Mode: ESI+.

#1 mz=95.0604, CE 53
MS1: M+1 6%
95.061 2 precursor
55.042 3
54.034 100 C3H4N+ (loss of C2H3N)
Result: The ion is C5H7N2+. May be an in-source fragment. RT 343 s.

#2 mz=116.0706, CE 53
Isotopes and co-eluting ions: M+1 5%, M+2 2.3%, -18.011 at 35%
116.071 26 precursor
92.973 11
92.005 12
92.000 16
88.039 100 C3H6NO2+ (loss of C2H4)
81.002 10
71.013 89 C3H3O2+ (loss of C2H7N)
70.065 97 C4H8N+ (loss of CH2O2)
Result: Ion C5H10NO2+, likely [M+H]+ of C5H9NO2; structure open. RT 347 s.

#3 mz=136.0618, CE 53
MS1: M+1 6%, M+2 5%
136.062 100 precursor
119.035 30 C5H3N4+ (loss of NH3)
116.050 15
92.024 15 C4H2N3+ (loss of CH4N2)
69.939 11
Result: The ion is C5H6N5+. Class: Imidazopyrimidines. RT 347 s.

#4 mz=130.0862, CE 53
130.087 7 precursor
107.985 5
92.004 5
88.039 100 C3H6NO2+ (loss of C3H6)
87.004 8
84.081 15 C5H10N+ (loss of CH2O2)
84.044 8 C4H6NO+ (loss of C2H6O)
74.096 11 C4H12N+ (loss of C2O2)
72.081 9 C4H10N+ (loss of C2H2O2)
71.060 6
71.013 88 C3H3O2+ (loss of C3H9N)
70.065 6 C4H8N+ (loss of C2H4O2)
60.056 5
57.070 12 C4H9+ (loss of C2H3NO2)
Result: Ion C6H12NO2+, likely [M+H]+ of C6H11NO2; structure open. RT 350 s.
Possible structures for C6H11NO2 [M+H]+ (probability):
CC(C)NC(=O)C=CO (in silico): 0.09
3-propoxyprop-2-enamide, CCCOC=CC(N)=O: 0.03
3-hydroxy-N-propylprop-2-enamide, CCCNC(=O)C=CO: 0.03
not listed: 0.85

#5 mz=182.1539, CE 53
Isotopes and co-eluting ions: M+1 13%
182.154 22 precursor
109.879 19
67.999 17
58.066 100 C3H8N+ (loss of C8H12O)
58.028 18 C2H4NO+ (loss of C9H16)
Result: The ion is C11H20NO+. RT 353 s.
Possible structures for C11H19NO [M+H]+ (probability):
CC1CN(C)CC2C(C)C(=O)CC12: 0.06
CC(C)=C1CCC(CN(C)C)C1=O: 0.04
not listed: 0.90

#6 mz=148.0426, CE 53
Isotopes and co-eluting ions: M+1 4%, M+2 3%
148.043 30 precursor
131.016 20 C5H7O2S+ (loss of NH3)
105.001 9 C3H5O2S+ (loss of C2H5N)
102.037 16 C4H8NS+ (loss of CH2O2)
88.040 7 C3H6NO2+ (loss of C2H4S)
86.990 30 C3H3OS+ (loss of C2H7NO)
85.011 53 C4H5S+ (loss of CH5NO2)
76.022 16 C2H6NS+ (loss of C3H4O2)
64.927 11
58.995 100 C2H3S+ (loss of C3H7NO2)
Result: The ion is C5H10NO2S+. Class: Carboxylic acids and derivatives. RT 353 s.

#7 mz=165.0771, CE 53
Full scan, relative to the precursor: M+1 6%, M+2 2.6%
165.077 100 precursor
124.051 9 C5H6N3O+ (loss of C2H3N)
109.040 3 C5H5N2O+ (loss of C2H4N2)
108.056 7 C5H6N3+ (loss of C2H3NO)
103.104 3
96.056 5 C4H6N3+ (loss of C3H3NO)
81.045 7 C4H5N2+ (loss of C3H4N2O)
69.045 10 C3H5N2+ (loss of C4H4N2O)
Result: The ion is C7H9N4O+. RT 353 s.

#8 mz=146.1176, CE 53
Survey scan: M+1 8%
146.118 6 precursor
122.969 6
121.966 6
110.090 4
101.092 5
92.004 5
87.044 40 C4H7O2+ (loss of C3H9N)
86.097 100 C5H12N+ (loss of C2H4O2)
69.070 15 C5H9+ (loss of C2H7NO2)
62.929 15
Result: The ion is C7H16NO2+. Class: Carboxylic acids and derivatives. RT 356 s.

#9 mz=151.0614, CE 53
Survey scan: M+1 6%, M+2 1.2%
151.062 100 precursor
133.051 8 C6H5N4+ (loss of H2O)
124.051 2 C5H6N3O+ (loss of HCN)
113.964 3
110.035 12 C4H4N3O+ (loss of C2H3N)
110.020 4
94.040 6 C4H4N3+ (loss of C2H3NO)
92.005 6
87.004 3
82.040 4 C3H4N3+ (loss of C3H3NO)
79.029 2 C4H3N2+ (loss of C2H4N2O)
72.937 2
69.045 2 C3H5N2+ (loss of C3H2N2O)
55.029 6 C2H3N2+ (loss of C4H4N2O)
Result: The ion is C6H7N4O+. Class: Imidazopyrimidines. RT 356 s.

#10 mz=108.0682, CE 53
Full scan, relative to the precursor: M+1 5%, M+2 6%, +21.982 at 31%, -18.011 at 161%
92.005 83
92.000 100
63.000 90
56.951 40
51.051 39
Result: Unknown. RT 357 s.

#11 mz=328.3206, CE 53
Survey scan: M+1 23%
328.321 100 precursor
283.263 22 C18H35O2+ (loss of C2H7N)
228.116 7
181.962 6
171.815 7
136.183 6
92.005 17
91.999 8
90.091 14 C4H12NO+
72.081 99 C4H10N+
70.065 10 C4H8N+
57.070 12 C4H9+
Result: Ion C20H42NO2+, likely [M+H]+ of C20H41NO2; structure open. Class: Fatty Acyls. RT 360 s.
Possible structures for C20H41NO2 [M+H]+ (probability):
2-(dimethylamino)ethyl hexadecanoate, CCCCCCCCCCCCCCCC(=O)OCCN(C)C: 0.16
1-(dimethylamino)ethyl hexadecanoate, CCCCCCCCCCCCCCCC(=O)OC(C)N(C)C: 0.09
not listed: 0.75

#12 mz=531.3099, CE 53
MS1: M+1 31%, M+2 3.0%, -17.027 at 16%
531.310 26 precursor
514.284 100 C26H44NO7S+ (loss of NH3)
496.273 20 C26H42NO6S+ (loss of H2O + NH3)
209.133 14
157.101 13 C12H13+
155.086 15 C12H11+
143.086 14 C11H11+
142.078 16 C11H10+•
141.070 14 C11H9+
128.062 15 C10H8+•
126.022 35 C2H8NO3S+
105.070 23 C8H9+
91.054 26 C7H7+
79.054 13 C6H7+
Result: Best ion formula, uncertain: C26H47N2O7S+. This ion alone may not settle the call. RT 362 s.

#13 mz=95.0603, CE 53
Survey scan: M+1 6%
95.061 2 precursor
55.042 3
54.034 100 C3H4N+ (loss of C2H3N)
Result: The ion is C5H7N2+. May be an in-source fragment. RT 366 s.

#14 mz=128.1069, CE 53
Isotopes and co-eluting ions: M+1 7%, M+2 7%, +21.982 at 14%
128.107 100 precursor
123.866 2
113.084 6
110.097 7 C7H12N+ (loss of H2O)
109.087 2
100.076 2 C5H10NO+ (loss of C2H4)
98.060 3 C5H8NO+ (loss of C2H6)
92.004 11
84.081 43 C5H10N+ (loss of C2H4O)
82.065 6 C5H8N+ (loss of C2H6O)
Result: The ion is C7H14NO+. RT 366 s.

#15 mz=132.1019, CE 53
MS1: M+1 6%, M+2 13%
115.075 18 C6H11O2+ (loss of NH3)
114.006 11
92.004 35
86.097 100 C5H12N+ (loss of CH2O2)
86.059 12 C4H8NO+ (loss of C2H6O)
73.028 10 C3H5O2+ (loss of C3H9N)
72.081 11 C4H10N+ (loss of C2H4O2)
56.893 8
Result: Ion C6H14NO2+, likely [M+H]+ of C6H13NO2; structure open. Class: Carboxylic acids and derivatives. RT 369 s.
Possible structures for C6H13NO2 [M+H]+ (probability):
Leucine, CC(C)CC(N)C(=O)O: 0.25
Isoleucine, CCC(C)C(N)C(=O)O: 0.04
not listed: 0.71

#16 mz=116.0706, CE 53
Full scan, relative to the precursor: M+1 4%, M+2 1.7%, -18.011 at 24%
116.071 27 precursor
101.961 6
92.005 20
88.039 62 C3H6NO2+ (loss of C2H4)
71.013 71 C3H3O2+ (loss of C2H7N)
70.065 62 C4H8N+ (loss of CH2O2)
59.073 40
58.065 100 C3H8N+ (loss of C2H2O2)
50.045 5
Result: Ion C5H10NO2+, likely [M+H]+ of C5H9NO2; structure open. RT 370 s.

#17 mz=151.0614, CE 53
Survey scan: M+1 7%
151.062 100 precursor
133.051 7 C6H5N4+ (loss of H2O)
124.051 3 C5H6N3O+ (loss of HCN)
113.964 5
110.035 11 C4H4N3O+ (loss of C2H3N)
110.020 4
106.040 3 C5H4N3+ (loss of CH3NO)
94.040 6 C4H4N3+ (loss of C2H3NO)
92.002 4
87.004 6
82.040 3 C3H4N3+ (loss of C3H3NO)
81.045 3 C4H5N2+ (loss of C2H2N2O)
69.045 3 C3H5N2+ (loss of C3H2N2O)
55.029 5 C2H3N2+ (loss of C4H4N2O)
Result: The ion is C6H7N4O+. Class: Imidazopyrimidines. RT 379 s.

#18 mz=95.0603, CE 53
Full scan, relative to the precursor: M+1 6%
92.006 2
54.034 100 C3H4N+ (loss of C2H3N)
Result: The ion is C5H7N2+. May be an in-source fragment. RT 389 s.

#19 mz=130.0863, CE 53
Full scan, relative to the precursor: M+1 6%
115.075 11
92.004 42
86.096 100 C5H12N+ (loss of CO2)
72.081 90 C4H10N+ (loss of C2H2O2)
69.070 13 C5H9+ (loss of CH3NO2)
55.055 28 C4H7+ (loss of C2H5NO2)
Result: The ion is C6H12NO2+. RT 393 s.

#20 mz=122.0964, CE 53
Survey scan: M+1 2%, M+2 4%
122.096 17 precursor
105.070 100 C8H9+ (loss of NH3)
105.045 4
103.054 11
95.050 9
79.054 13 C6H7+ (loss of C2H5N)
75.076 3
53.039 3
Result: The ion is best explained as C8H12N+. RT 393 s.

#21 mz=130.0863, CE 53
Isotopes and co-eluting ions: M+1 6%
130.086 16 precursor
92.005 3
88.039 14 C3H6NO2+ (loss of C3H6)
84.045 2
71.013 11 C3H3O2+ (loss of C3H9N)
70.065 100 C4H8N+ (loss of C2H4O2)
Result: Ion C6H12NO2+, likely [M+H]+ of C6H11NO2; structure open. RT 395 s.
Possible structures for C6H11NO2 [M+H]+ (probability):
3-iminohexanoic acid, CCCC(=N)CC(=O)O: 0.05
O=C(O)CC1CCCN1: 0.05
not listed: 0.90

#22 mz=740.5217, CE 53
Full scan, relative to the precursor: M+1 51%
740.523 86 precursor
599.504 100 C39H67O4+ (loss of C2H8NO4P)
105.070 17 C8H9+
95.086 17 C7H11+
95.049 23 C6H7O+
93.070 10 C7H9+
92.002 13
91.054 65 C7H7+
81.070 25 C6H9+
79.054 32 C6H7+
67.054 47 C5H7+
65.039 12 C5H5+
57.070 20 C4H9+
55.055 19 C4H7+
Result: PE 36:4, C41H74NO8P, [M+H]+; phosphatidylethanolamine by its class-specific fragments. RT 396 s.

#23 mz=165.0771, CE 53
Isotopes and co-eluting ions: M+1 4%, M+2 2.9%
165.077 100 precursor
124.059 5
124.051 7 C5H6N3O+ (loss of C2H3N)
108.056 8 C5H6N3+ (loss of C2H3NO)
82.089 4
81.045 5 C4H5N2+ (loss of C3H4N2O)
77.091 5
69.045 7 C3H5N2+ (loss of C4H4N2O)
63.895 3
55.029 4 C2H3N2+ (loss of C5H6N2O)
Result: The ion is C7H9N4O+. RT 400 s.

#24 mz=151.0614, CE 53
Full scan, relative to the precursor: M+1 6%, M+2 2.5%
151.062 100 precursor
133.051 4 C6H5N4+ (loss of H2O)
124.051 2 C5H6N3O+ (loss of HCN)
113.964 5
110.035 13 C4H4N3O+ (loss of C2H3N)
110.020 5
106.040 3 C5H4N3+ (loss of CH3NO)
96.010 2
94.040 5 C4H4N3+ (loss of C2H3NO)
92.006 6
87.004 8
82.040 6 C3H4N3+ (loss of C3H3NO)
67.029 3 C3H3N2+ (loss of C3H4N2O)
55.029 5 C2H3N2+ (loss of C4H4N2O)
Result: The ion is C6H7N4O+. Class: Imidazopyrimidines. RT 402 s.

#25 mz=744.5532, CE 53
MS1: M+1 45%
605.544 100
604.541 7
95.086 24 C7H11+
91.054 10 C7H7+
81.070 28 C6H9+
79.054 19 C6H7+
71.086 8 C5H11+
69.070 15 C5H9+
68.058 10
67.054 51 C5H7+
65.039 7 C5H5+
57.070 25 C4H9+
55.055 29 C4H7+
53.003 9 C3HO+
Result: The ion is C41H79NO8P+. Class: Glycerophospholipids. RT 406 s.

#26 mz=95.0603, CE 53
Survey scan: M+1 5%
55.042 3
54.034 100 C3H4N+ (loss of C2H3N)
Result: The ion is C5H7N2+. May be an in-source fragment. RT 412 s.

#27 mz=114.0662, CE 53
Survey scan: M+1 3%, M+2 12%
114.066 100 precursor
104.082 3
86.071 5 C3H8N3+ (loss of CO)
72.045 2 C3H6NO+ (loss of CH2N2)
68.050 2
Result: The ion is C4H8N3O+. RT 412 s.
Possible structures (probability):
Creatinine, Cn1cc(O)nc1N as [M+H]+: 0.14
Creatine, CN(CC(=O)O)C(=N)N as [M+H-H2O]+: 0.12
not listed: 0.74

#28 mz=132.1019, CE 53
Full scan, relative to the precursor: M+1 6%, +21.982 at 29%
92.002 12
86.097 100 C5H12N+ (loss of CH2O2)
72.081 12 C4H10N+ (loss of C2H4O2)
52.895 9
Result: Ion C6H14NO2+, likely [M+H]+ of C6H13NO2; structure open. Class: Carboxylic acids and derivatives. RT 416 s.
Possible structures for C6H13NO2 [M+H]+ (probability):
Isoleucine, CCC(C)C(N)C(=O)O: 0.27
Leucine, CC(C)CC(N)C(=O)O: 0.06
Norleucine, CCCCC(N)C(=O)O: 0.03
not listed: 0.64

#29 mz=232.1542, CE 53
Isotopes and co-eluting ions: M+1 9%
232.155 32 precursor
173.081 7 C8H13O4+ (loss of C3H9N)
85.029 100 C4H5O2+ (loss of C7H17NO2)
60.081 6 C3H10N+ (loss of C8H12O4)
57.034 4 C3H5O+ (loss of C8H17NO3)
Result: CAR 4:0, C11H22NO4, [M]+ (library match). (acylcarnitine). RT 419 s.

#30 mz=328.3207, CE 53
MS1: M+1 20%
328.321 90 precursor
283.262 16
237.296 6
97.868 5
92.005 5
90.092 28 C4H12NO+
72.081 100 C4H10N+
71.106 6
70.065 8 C4H8N+
69.070 6 C5H9+
67.054 8 C5H7+
57.070 8 C4H9+
Result: Ion C20H42NO2+, likely [M+H]+ of C20H41NO2; structure open. Class: Fatty Acyls. RT 419 s.
Possible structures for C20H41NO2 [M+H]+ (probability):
2-(dimethylamino)ethyl hexadecanoate, CCCCCCCCCCCCCCCC(=O)OCCN(C)C: 0.16
1-(dimethylamino)ethyl hexadecanoate, CCCCCCCCCCCCCCCC(=O)OC(C)N(C)C: 0.09
not listed: 0.75

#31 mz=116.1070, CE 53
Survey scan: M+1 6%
73.029 58
72.081 100 C4H10N+ (loss of C2H4O)
60.081 9 C3H10N+ (loss of C3H4O)
59.073 5
59.049 7 C3H7O+ (loss of C3H7N)
58.082 4
58.066 15 C3H8N+ (loss of C3H6O)
57.070 3
55.055 10 C4H7+ (loss of C2H7NO)
Result: The ion is C6H14NO+. RT 422 s.

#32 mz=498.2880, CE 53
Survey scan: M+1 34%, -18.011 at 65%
498.288 60 precursor
480.278 100 C26H42NO5S+ (loss of H2O)
462.268 98 C26H40NO4S+ (loss of 2 H2O)
209.132 20 C16H17+
129.070 23 C10H9+
128.062 27 C10H8+•
126.022 75 C2H8NO3S+
119.086 27 C9H11+
115.054 20 C9H7+
105.070 34 C8H9+
91.054 53 C7H7+
79.054 27 C6H7+
67.054 22 C5H7+
55.055 19 C4H7+
Result: The ion is C26H44NO6S+. Class: Steroids and steroid derivatives. RT 425 s.

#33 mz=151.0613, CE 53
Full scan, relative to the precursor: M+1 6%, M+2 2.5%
151.062 100 precursor
133.051 6 C6H5N4+ (loss of H2O)
131.974 3
124.051 4 C5H6N3O+ (loss of HCN)
113.964 5
110.035 14 C4H4N3O+ (loss of C2H3N)
110.020 6
108.056 3 C5H6N3+ (loss of HNCO)
106.040 3 C5H4N3+ (loss of CH3NO)
94.040 6 C4H4N3+ (loss of C2H3NO)
87.004 7
82.040 6 C3H4N3+ (loss of C3H3NO)
72.937 4
55.029 5 C2H3N2+ (loss of C4H4N2O)
Result: The ion is C6H7N4O+. Class: Imidazopyrimidines. RT 426 s.

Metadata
Organism: Mus musculus
Instrument: Thermo Q Exactive Orbitrap
Study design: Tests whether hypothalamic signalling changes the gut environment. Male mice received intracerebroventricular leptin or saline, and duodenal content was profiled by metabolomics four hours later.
Time: 4 h after injection
Treatment: vehicle (saline)
Material: duodenum intestinal content
This injection: sample source: Intestinal content; treatment group: Vehicle
Title: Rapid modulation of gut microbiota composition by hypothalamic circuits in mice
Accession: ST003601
